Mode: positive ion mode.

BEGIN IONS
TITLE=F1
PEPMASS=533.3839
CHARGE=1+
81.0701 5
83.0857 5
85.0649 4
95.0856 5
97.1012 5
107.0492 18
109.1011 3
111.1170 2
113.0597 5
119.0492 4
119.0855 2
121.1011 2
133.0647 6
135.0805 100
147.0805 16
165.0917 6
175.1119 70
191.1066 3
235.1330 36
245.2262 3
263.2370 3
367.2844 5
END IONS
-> Tentative composition C32H53O6+. Estimated probability 0.79. Elutes at 11.6 min.
Assigned peaks: 81.0701 = C6H9+; 83.0857 = C6H11+; 95.0856 = C7H11+; 97.1012 = C7H13+; 107.0492 = C7H7O+; 113.0597 = C6H9O2+; 133.0647 = C9H9O+; 135.0805 = C9H11O+; 147.0805 = C10H11O+; 165.0917 = C10H13O2+; 175.1119 = C12H15O+; 235.1330 = C14H19O3+; 367.2844 = C22H39O4+

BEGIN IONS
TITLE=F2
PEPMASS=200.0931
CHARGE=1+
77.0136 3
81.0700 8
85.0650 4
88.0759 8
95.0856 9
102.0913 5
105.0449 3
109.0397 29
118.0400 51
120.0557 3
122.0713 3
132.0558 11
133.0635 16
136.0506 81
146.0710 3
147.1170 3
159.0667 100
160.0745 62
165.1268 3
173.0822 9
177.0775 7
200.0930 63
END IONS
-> The ion is C10H10N5+. Estimated probability 0.93. Elutes at 11.6 min.
Assigned peaks: 118.0400 = C6H4N3+; 132.0558 = C7H6N3+; 133.0635 = C7H7N3+•; 159.0667 = C8H7N4+; 160.0745 = C8H8N4+•; 173.0822 = C9H9N4+; 200.0930 = C10H10N5+ (precursor)

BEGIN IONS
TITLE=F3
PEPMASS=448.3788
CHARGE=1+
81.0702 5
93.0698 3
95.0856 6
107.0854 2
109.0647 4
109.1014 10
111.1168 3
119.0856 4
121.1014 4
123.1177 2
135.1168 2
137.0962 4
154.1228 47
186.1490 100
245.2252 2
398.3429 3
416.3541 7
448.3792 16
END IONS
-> Tentative composition C28H50NO3+. Estimated probability 0.87. Elutes at 11.6 min.
Assigned peaks: 81.0702 = C6H9+; 95.0856 = C7H11+; 109.0647 = C7H9O+; 109.1014 = C8H13+; 154.1228 = C9H16NO+; 186.1490 = C10H20NO2+; 448.3792 = C28H50NO3+ (precursor)

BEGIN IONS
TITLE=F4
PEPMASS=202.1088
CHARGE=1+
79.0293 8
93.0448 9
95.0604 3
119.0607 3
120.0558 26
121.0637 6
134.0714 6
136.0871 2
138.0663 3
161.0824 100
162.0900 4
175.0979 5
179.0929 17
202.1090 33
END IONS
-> The ion is C10H12N5+. Estimated probability 0.99. Elutes at 11.6 min.
Assigned peaks: 79.0293 = C4H3N2+; 93.0448 = C5H5N2+; 120.0558 = C6H6N3+; 134.0714 = C7H8N3+; 161.0824 = C8H9N4+; 175.0979 = C9H11N4+; 202.1090 = C10H12N5+ (precursor)

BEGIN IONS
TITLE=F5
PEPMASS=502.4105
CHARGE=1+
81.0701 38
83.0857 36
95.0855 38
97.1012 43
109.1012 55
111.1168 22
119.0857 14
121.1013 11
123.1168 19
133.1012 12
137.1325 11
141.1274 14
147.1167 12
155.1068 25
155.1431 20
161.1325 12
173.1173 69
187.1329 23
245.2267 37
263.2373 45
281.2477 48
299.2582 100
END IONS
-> The ion is C28H56NO6+. Estimated probability 0.95. Elutes at 11.7 min.
Assigned peaks: 81.0701 = C6H9+; 83.0857 = C6H11+; 95.0855 = C7H11+; 97.1012 = C7H13+; 109.1012 = C8H13+; 111.1168 = C8H15+; 119.0857 = C9H11+; 121.1013 = C9H13+; 123.1168 = C9H15+; 133.1012 = C10H13+; 137.1325 = C10H17+; 141.1274 = C9H17O+; 147.1167 = C11H15+; 155.1068 = C9H15O2+; 155.1431 = C10H19O+; 161.1325 = C12H17+; 173.1173 = C9H17O3+; 187.1329 = C10H19O3+; 245.2267 = C18H29+; 263.2373 = C18H31O+; 281.2477 = C18H33O2+; 299.2582 = C18H35O3+

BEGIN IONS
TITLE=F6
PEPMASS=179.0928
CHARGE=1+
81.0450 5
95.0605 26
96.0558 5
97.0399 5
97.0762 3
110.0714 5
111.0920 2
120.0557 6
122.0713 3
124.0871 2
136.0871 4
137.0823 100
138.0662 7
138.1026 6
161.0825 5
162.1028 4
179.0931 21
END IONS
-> The ion is C8H11N4O+. Estimated probability 0.96. Elutes at 11.7 min.
Assigned peaks: 81.0450 = C4H5N2+; 95.0605 = C5H7N2+; 96.0558 = C4H6N3+; 97.0399 = C4H5N2O+; 110.0714 = C5H8N3+; 120.0557 = C6H6N3+; 136.0871 = C7H10N3+; 137.0823 = C6H9N4+; 138.0662 = C6H8N3O+; 161.0825 = C8H9N4+; 179.0931 = C8H11N4O+ (precursor)

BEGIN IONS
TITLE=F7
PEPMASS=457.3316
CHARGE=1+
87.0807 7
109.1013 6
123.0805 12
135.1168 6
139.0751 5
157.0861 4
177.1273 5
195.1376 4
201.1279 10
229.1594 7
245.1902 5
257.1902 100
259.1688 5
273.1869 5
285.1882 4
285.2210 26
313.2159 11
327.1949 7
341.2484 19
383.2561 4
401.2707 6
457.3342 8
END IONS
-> The ion is C29H45O4+. Estimated probability 0.93. Elutes at 11.7 min.
Assigned peaks: 87.0807 = C5H11O+; 109.1013 = C8H13+; 123.0805 = C8H11O+; 135.1168 = C10H15+; 139.0751 = C8H11O2+; 157.0861 = C8H13O3+; 177.1273 = C12H17O+; 195.1376 = C12H19O2+; 201.1279 = C14H17O+; 229.1594 = C16H21O+; 245.1902 = C17H25O+; 257.1902 = C18H25O+; 259.1688 = C17H23O2+; 285.2210 = C20H29O+; 313.2159 = C21H29O2+; 327.1949 = C21H27O3+; 341.2484 = C23H33O2+; 457.3342 = C29H45O4+ (precursor)

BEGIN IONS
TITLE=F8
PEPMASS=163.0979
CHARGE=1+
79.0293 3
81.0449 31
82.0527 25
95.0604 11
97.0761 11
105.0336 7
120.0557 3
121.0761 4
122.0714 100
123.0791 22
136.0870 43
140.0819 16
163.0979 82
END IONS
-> The ion is C8H11N4+. Estimated probability 1.00. Elutes at 11.7 min.
Assigned peaks: 81.0449 = C4H5N2+; 95.0604 = C5H7N2+; 97.0761 = C5H9N2+; 122.0714 = C6H8N3+; 123.0791 = C6H9N3+•; 136.0870 = C7H10N3+; 163.0979 = C8H11N4+ (precursor)

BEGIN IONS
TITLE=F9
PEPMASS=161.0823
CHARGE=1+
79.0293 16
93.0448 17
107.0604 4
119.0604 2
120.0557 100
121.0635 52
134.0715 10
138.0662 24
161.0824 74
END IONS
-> The ion is C8H9N4+. Estimated probability 1.00. Elutes at 11.7 min.
Assigned peaks: 79.0293 = C4H3N2+; 93.0448 = C5H5N2+; 120.0557 = C6H6N3+; 121.0635 = C6H7N3+•; 134.0715 = C7H8N3+; 161.0824 = C8H9N4+ (precursor)

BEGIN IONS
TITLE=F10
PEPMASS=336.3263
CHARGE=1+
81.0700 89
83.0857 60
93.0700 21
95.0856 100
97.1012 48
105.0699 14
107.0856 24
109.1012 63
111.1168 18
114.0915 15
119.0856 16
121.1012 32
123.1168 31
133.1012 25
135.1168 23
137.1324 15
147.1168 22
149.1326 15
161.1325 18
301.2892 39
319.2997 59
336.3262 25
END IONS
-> C22H42NO+; most likely C22H41NO as [M+H]+. No structure assigned. Estimated probability 0.95. Elutes at 11.8 min.
Assigned peaks: 81.0700 = C6H9+; 83.0857 = C6H11+; 93.0700 = C7H9+; 95.0856 = C7H11+; 97.1012 = C7H13+; 105.0699 = C8H9+; 107.0856 = C8H11+; 109.1012 = C8H13+; 111.1168 = C8H15+; 114.0915 = C6H12NO+; 119.0856 = C9H11+; 121.1012 = C9H13+; 123.1168 = C9H15+; 133.1012 = C10H13+; 135.1168 = C10H15+; 137.1324 = C10H17+; 147.1168 = C11H15+; 149.1326 = C11H17+; 161.1325 = C12H17+; 301.2892 = C22H37+; 319.2997 = C22H39O+; 336.3262 = C22H42NO+ (precursor)

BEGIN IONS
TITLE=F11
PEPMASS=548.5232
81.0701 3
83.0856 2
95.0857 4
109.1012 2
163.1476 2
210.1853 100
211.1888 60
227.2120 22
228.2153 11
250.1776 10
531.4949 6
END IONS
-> Not annotated. Elutes at 11.8 min.

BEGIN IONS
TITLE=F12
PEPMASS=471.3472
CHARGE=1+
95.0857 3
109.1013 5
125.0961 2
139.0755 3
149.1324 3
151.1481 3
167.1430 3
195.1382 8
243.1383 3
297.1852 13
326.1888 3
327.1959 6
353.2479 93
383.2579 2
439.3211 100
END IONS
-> The ion is C30H47O4+. Estimated probability 1.00. Elutes at 11.8 min.
Assigned peaks: 109.1013 = C8H13+; 195.1382 = C12H19O2+; 297.1852 = C20H25O2+; 327.1959 = C21H27O3+; 353.2479 = C24H33O2+; 439.3211 = C29H43O3+

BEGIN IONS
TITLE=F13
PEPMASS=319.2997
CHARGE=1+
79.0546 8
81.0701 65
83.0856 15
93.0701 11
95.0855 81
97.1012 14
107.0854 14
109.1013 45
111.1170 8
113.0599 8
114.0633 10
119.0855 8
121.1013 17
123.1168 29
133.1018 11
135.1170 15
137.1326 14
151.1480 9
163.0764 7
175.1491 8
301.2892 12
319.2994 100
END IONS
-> The ion is C22H39O+. Class: Fatty Acyls. Estimated probability 1.00. Elutes at 11.8 min.
Assigned peaks: 79.0546 = C6H7+; 81.0701 = C6H9+; 83.0856 = C6H11+; 93.0701 = C7H9+; 95.0855 = C7H11+; 97.1012 = C7H13+; 107.0854 = C8H11+; 109.1013 = C8H13+; 111.1170 = C8H15+; 119.0855 = C9H11+; 121.1013 = C9H13+; 123.1168 = C9H15+; 133.1018 = C10H13+; 135.1170 = C10H15+; 137.1326 = C10H17+; 151.1480 = C11H19+; 175.1491 = C13H19+; 301.2892 = C22H37+; 319.2994 = C22H39O+ (precursor)

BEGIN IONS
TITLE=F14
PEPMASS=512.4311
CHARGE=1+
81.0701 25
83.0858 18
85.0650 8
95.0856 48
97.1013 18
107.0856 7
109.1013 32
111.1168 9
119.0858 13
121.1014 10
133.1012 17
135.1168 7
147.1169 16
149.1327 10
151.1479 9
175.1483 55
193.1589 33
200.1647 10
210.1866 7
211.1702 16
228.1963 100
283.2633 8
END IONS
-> Tentative composition C30H58NO5+. Estimated probability 0.88. Elutes at 11.9 min.
Assigned peaks: 81.0701 = C6H9+; 83.0858 = C6H11+; 85.0650 = C5H9O+; 95.0856 = C7H11+; 97.1013 = C7H13+; 107.0856 = C8H11+; 109.1013 = C8H13+; 111.1168 = C8H15+; 119.0858 = C9H11+; 121.1014 = C9H13+; 133.1012 = C10H13+; 135.1168 = C10H15+; 147.1169 = C11H15+; 149.1327 = C11H17+; 151.1479 = C11H19+; 175.1483 = C13H19+; 193.1589 = C13H21O+; 200.1647 = C11H22NO2+; 211.1702 = C13H23O2+; 228.1963 = C13H26NO2+; 283.2633 = C18H35O2+

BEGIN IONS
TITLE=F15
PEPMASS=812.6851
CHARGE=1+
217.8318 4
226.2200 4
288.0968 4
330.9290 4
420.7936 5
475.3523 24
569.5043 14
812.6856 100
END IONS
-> Unknown. Elutes at 12.0 min.

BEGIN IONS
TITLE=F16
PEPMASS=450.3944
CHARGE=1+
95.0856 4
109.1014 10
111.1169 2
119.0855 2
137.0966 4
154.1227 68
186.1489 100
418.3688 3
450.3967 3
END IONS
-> The ion is C28H52NO3+. Class: Fatty Acyls. Estimated probability 1.00. Elutes at 12.0 min.
Assigned peaks: 109.1014 = C8H13+; 137.0966 = C9H13O+; 154.1227 = C9H16NO+; 186.1489 = C10H20NO2+; 450.3967 = C28H52NO3+ (precursor)

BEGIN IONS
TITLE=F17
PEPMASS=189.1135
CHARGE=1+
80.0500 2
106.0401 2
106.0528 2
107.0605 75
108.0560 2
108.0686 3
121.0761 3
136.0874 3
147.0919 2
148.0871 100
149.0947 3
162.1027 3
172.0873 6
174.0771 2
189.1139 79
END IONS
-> The ion is C10H13N4+. Estimated probability 0.99. Elutes at 12.1 min.
Assigned peaks: 107.0605 = C6H7N2+; 148.0871 = C8H10N3+; 172.0873 = C10H10N3+; 189.1139 = C10H13N4+ (precursor)

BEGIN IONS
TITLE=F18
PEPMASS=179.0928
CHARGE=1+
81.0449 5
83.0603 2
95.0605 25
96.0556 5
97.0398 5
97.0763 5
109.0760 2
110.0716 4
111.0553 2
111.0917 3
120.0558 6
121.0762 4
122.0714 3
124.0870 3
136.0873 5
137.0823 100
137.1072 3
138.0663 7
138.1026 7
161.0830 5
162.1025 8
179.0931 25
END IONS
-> The ion is C8H11N4O+. Estimated probability 1.00. Elutes at 12.2 min.
Assigned peaks: 81.0449 = C4H5N2+; 95.0605 = C5H7N2+; 96.0556 = C4H6N3+; 97.0398 = C4H5N2O+; 97.0763 = C5H9N2+; 110.0716 = C5H8N3+; 120.0558 = C6H6N3+; 121.0762 = C7H9N2+; 136.0873 = C7H10N3+; 137.0823 = C6H9N4+; 138.0663 = C6H8N3O+; 161.0830 = C8H9N4+; 179.0931 = C8H11N4O+ (precursor)

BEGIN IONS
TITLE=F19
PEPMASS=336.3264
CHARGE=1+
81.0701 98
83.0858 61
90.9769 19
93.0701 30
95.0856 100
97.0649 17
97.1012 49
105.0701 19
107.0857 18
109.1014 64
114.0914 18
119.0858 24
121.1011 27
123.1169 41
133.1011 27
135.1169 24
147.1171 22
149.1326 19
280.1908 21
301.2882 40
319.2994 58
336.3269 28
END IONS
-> C22H42NO+; most likely C22H41NO as [M+H]+. No structure assigned. Estimated probability 0.95. Elutes at 12.3 min.
Assigned peaks: 81.0701 = C6H9+; 83.0858 = C6H11+; 93.0701 = C7H9+; 95.0856 = C7H11+; 97.0649 = C6H9O+; 97.1012 = C7H13+; 105.0701 = C8H9+; 107.0857 = C8H11+; 109.1014 = C8H13+; 114.0914 = C6H12NO+; 119.0858 = C9H11+; 121.1011 = C9H13+; 123.1169 = C9H15+; 133.1011 = C10H13+; 135.1169 = C10H15+; 147.1171 = C11H15+; 149.1326 = C11H17+; 301.2882 = C22H37+; 319.2994 = C22H39O+; 336.3269 = C22H42NO+ (precursor)

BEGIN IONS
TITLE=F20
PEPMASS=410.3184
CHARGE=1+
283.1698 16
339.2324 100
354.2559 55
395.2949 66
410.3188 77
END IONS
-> No annotation. Elutes at 12.3 min.

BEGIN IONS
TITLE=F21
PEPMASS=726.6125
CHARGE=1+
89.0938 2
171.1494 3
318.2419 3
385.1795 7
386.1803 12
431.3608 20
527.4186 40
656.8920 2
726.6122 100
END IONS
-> Not annotated. Elutes at 12.3 min.

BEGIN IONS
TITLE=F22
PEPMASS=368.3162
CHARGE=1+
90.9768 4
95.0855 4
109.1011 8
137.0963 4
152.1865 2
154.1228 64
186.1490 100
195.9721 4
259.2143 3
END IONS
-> C22H42NO3+; most likely C22H41NO3 as [M+H]+. No structure assigned. Estimated probability 0.98. Elutes at 12.4 min.
Assigned peaks: 95.0855 = C7H11+; 109.1011 = C8H13+; 137.0963 = C9H13O+; 154.1228 = C9H16NO+; 186.1490 = C10H20NO2+

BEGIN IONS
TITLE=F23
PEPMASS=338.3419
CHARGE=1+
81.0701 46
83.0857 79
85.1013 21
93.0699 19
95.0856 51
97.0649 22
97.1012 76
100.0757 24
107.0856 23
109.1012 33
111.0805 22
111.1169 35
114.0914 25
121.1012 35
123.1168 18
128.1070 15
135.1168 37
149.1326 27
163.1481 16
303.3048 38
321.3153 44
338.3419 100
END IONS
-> The ion is C22H44NO+. Class: Fatty Acyls. Possibly formed in the source. Estimated probability 1.00. Elutes at 12.5 min.
Assigned peaks: 81.0701 = C6H9+; 83.0857 = C6H11+; 85.1013 = C6H13+; 93.0699 = C7H9+; 95.0856 = C7H11+; 97.0649 = C6H9O+; 97.1012 = C7H13+; 100.0757 = C5H10NO+; 107.0856 = C8H11+; 109.1012 = C8H13+; 111.0805 = C7H11O+; 111.1169 = C8H15+; 114.0914 = C6H12NO+; 121.1012 = C9H13+; 123.1168 = C9H15+; 128.1070 = C7H14NO+; 135.1168 = C10H15+; 149.1326 = C11H17+; 163.1481 = C12H19+; 303.3048 = C22H39+; 321.3153 = C22H41O+; 338.3419 = C22H44NO+ (precursor)

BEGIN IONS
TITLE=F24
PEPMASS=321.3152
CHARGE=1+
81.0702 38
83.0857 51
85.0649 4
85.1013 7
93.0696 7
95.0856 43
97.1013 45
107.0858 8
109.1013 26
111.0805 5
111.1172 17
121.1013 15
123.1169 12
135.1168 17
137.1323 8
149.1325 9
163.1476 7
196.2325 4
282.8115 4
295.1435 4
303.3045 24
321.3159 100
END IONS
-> The ion is C22H41O+. Class: Fatty Acyls. Possibly formed in the source. Estimated probability 1.00. Elutes at 12.5 min.
Assigned peaks: 81.0702 = C6H9+; 83.0857 = C6H11+; 85.0649 = C5H9O+; 85.1013 = C6H13+; 93.0696 = C7H9+; 95.0856 = C7H11+; 97.1013 = C7H13+; 107.0858 = C8H11+; 109.1013 = C8H13+; 111.0805 = C7H11O+; 111.1172 = C8H15+; 121.1013 = C9H13+; 123.1169 = C9H15+; 135.1168 = C10H15+; 137.1323 = C10H17+; 149.1325 = C11H17+; 163.1476 = C12H19+; 303.3045 = C22H39+; 321.3159 = C22H41O+ (precursor)

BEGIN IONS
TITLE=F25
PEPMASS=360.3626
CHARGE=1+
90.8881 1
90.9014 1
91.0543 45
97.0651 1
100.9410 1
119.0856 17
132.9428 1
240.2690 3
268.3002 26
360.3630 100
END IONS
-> The ion is C25H46N+. Class: Benzene and substituted derivatives. Estimated probability 1.00. Elutes at 12.5 min.
Assigned peaks: 91.0543 = C7H7+; 119.0856 = C9H11+; 240.2690 = C16H34N+; 268.3002 = C18H38N+; 360.3630 = C25H46N+ (precursor)

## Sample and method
Source given for the study: environmental samples
MS platform: Q Exactive
This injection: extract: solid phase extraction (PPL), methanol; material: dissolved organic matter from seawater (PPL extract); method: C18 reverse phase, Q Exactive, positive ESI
Project: Lab ETNP 2017 and 2018
